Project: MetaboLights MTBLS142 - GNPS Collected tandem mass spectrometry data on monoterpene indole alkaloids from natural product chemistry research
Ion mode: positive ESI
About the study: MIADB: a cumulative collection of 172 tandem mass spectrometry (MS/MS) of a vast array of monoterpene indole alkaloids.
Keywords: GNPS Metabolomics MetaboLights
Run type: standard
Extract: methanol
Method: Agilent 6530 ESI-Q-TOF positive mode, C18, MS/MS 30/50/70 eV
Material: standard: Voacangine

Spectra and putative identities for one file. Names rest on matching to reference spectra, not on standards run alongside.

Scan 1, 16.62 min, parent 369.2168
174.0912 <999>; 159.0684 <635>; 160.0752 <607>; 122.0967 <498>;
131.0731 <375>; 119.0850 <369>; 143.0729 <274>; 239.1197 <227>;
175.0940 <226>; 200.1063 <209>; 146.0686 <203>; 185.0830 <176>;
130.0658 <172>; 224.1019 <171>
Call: Voacangine, C22H28N2O3, [M+H]+, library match (level 2). SMILES CCC1CC2CN3CCc4c([nH]c5ccc(OC)cc45)C(C(=O)OC)(C2)C13. (Ibogan-type alkaloids).
Annotated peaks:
119.0850 C9H11+
122.0967 C8H12N+
130.0658 C9H8N+ indolylmethyl (quinolinium)
160.0752 C10H10NO+
174.0912 C11H12NO+
200.1063 C13H14NO+
239.1197 C15H15N2O+

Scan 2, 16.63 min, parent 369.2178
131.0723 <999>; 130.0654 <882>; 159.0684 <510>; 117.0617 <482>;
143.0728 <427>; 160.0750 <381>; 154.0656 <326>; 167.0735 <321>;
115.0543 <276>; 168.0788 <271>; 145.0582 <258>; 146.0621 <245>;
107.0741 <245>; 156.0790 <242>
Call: Neutral formula C22H28N2O3 ([M+H]+); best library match Voacangine, SMILES CCC1CC2CN3CCc4c([nH]c5ccc(OC)cc45)C(C(=O)OC)(C2)C13. (Alkaloids and derivatives / Ibogan-type alkaloids).
Annotated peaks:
115.0543 C9H7+
130.0654 C9H8N+ indolylmethyl (quinolinium)
154.0656 C11H8N+
156.0790 C11H10N+
160.0750 C10H10NO+
168.0788 C12H10N+

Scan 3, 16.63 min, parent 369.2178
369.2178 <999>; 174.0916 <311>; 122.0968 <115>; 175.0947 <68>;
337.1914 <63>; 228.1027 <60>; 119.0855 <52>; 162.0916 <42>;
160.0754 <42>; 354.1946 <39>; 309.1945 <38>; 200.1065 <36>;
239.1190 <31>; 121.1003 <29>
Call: C22H28N2O3, seen as [M+H]+. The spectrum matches Voacangine, CCC1CC2CN3CCc4c([nH]c5ccc(OC)cc45)C(C(=O)OC)(C2)C13 (MSI level 2). Belongs to Alkaloids and derivatives > Ibogan-type alkaloids.
Annotated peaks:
119.0855 C9H11+
121.1003 C9H13+
122.0968 C8H12N+
160.0754 C10H10NO+
162.0916 C10H12NO+
174.0916 C11H12NO+
200.1065 C13H14NO+
228.1027 C14H14NO2+
239.1190 C15H15N2O+
309.1945 C20H25N2O+ (*C12CC3CC(CC)C1N(CCc1c2[nH]c2ccc(OC)cc12)C3)
337.1914 C21H25N2O2+ (loss of CH4O)
369.2178 precursor
